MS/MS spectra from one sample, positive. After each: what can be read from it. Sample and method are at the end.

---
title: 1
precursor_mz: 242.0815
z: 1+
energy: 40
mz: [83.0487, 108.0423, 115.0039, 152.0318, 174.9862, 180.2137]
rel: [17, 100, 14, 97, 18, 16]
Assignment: Composition C9H17NNaO3S+; not identified further. Another ion of the same compound would help confirm this. RT 2.3 min.
Assigned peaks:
  83.0487 = C5H7O+
  108.0423 = C4H7NNaO+
  152.0318 = C5H7NNaO3+ loss of C4H10S

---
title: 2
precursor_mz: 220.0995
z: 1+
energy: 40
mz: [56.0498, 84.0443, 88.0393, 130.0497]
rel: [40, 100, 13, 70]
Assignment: Composition C9H18NO3S+; not identified further. RT 2.3 min.
Structure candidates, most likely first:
  CCC[S+](C)CC(NC(C)=O)C(=O)O as [M]+ (in silico) 9%
  2-acetamido-3-butan-2-ylsulfanylpropanoic acid, CCC(C)SCC(NC(C)=O)C(=O)O as [M+H]+ 6%
  2-acetamido-3-butylsulfanylpropanoic acid, CCCCSCC(NC(C)=O)C(=O)O as [M+H]+ 5%
  CC[S+](CC)CC(NC(C)=O)C(=O)O as [M]+ (in silico) 4%
  something else 76%
Assigned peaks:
  56.0498 = C3H6N+
  84.0443 = C4H6NO+
  88.0393 = C3H6NO2+
  130.0497 = C5H8NO3+ loss of C4H10S

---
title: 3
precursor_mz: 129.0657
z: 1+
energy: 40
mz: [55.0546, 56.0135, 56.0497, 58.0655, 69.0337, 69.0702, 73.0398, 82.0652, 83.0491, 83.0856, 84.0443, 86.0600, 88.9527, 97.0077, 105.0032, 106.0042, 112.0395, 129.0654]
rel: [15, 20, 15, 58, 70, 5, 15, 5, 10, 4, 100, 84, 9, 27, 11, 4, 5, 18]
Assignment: Tentative: 5,6-dihydro thymine (C5H8N2O2, [M+H]+), CC1CNC(=O)NC1=O, or a close isomer. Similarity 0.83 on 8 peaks. RT 2.4 min.
Assigned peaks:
  56.0135 = C2H2NO+ loss of C3H7NO
  58.0655 = C3H8N+ loss of C2HNO2
  69.0337 = C4H5O+ loss of CH4N2O
  73.0398 = C2H5N2O+ loss of C3H4O
  84.0443 = C4H6NO+ loss of CH3NO
  86.0600 = C4H8NO+ loss of HNCO
  112.0395 = C5H6NO2+ loss of NH3
  129.0654 = C5H9N2O2+ precursor

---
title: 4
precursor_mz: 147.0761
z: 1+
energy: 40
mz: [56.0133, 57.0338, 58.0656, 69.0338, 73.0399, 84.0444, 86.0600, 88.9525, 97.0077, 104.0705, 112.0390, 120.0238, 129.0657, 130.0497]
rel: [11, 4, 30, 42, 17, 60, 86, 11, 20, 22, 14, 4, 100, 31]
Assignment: C5H10N2O3, seen as [M+H]+. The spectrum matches beta-Ureidoisobutyric acid, CC(CNC(N)=O)C(=O)O (MSI level 2). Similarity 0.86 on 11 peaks. RT 2.4 min.
Assigned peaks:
  56.0133 = C2H2NO+ loss of C3H9NO2
  57.0338 = C3H5O+ loss of C2H6N2O2
  58.0656 = C3H8N+ loss of C2H3NO3
  69.0338 = C4H5O+ loss of CH6N2O2
  73.0399 = C2H5N2O+ loss of C3H6O2
  84.0444 = C4H6NO+ loss of CH5NO2
  86.0600 = C4H8NO+ loss of CH3NO2
  104.0705 = C4H10NO2+ loss of HNCO
  112.0390 = C5H6NO2+ loss of H2O + NH3
  129.0657 = C5H9N2O2+ loss of H2O

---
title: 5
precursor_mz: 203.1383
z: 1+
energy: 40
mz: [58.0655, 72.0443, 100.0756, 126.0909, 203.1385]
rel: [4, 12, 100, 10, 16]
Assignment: Composition C9H19N2O3+; not identified further. Likely class: Carboxylic acids and derivatives. RT 2.5 min.
Assigned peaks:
  58.0655 = C3H8N+
  72.0443 = C3H6NO+
  100.0756 = C5H10NO+
  126.0909 = C7H12NO+ loss of C2H7NO2
  203.1385 = C9H19N2O3+ precursor

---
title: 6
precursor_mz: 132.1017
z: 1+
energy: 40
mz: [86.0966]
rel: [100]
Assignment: Ion C6H14NO2+, likely [M+H]+ of C6H13NO2; structure open. RT 2.6 min.
Structure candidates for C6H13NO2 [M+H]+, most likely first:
  Leucine, CC(C)CC(N)C(=O)O 50%
  Isoleucine, CCC(C)C(N)C(=O)O 6%
  something else 44%
Assigned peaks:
  86.0966 = C5H12N+ loss of CH2O2

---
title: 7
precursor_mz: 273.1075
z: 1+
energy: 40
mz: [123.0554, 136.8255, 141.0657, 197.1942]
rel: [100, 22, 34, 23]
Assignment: Composition C11H17N2O6+; not identified further. RT 2.7 min.
Structure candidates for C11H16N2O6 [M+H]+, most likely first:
  COc1nc(=O)c(C)cn1C1OC(CO)C(O)C1O 12%
  CCc1cn(C2OC(CO)C(O)C2O)c(=O)[nH]c1=O 7%
  Cc1c(C)n(C2OC(CO)C(O)C2O)c(=O)[nH]c1=O 5%
  something else 76%
Assigned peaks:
  123.0554 = C6H7N2O+
  141.0657 = C6H9N2O2+

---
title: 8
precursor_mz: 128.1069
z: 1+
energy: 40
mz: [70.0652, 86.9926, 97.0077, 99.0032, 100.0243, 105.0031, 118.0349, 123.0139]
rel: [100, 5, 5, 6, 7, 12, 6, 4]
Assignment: Composition C7H14NO+; not identified further. RT 2.8 min.
Assigned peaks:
  70.0652 = C4H8N+ loss of C3H6O

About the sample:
Species: Canis lupus familiaris
Mass spectrometer: Thermo Q Exactive Orbitrap
Run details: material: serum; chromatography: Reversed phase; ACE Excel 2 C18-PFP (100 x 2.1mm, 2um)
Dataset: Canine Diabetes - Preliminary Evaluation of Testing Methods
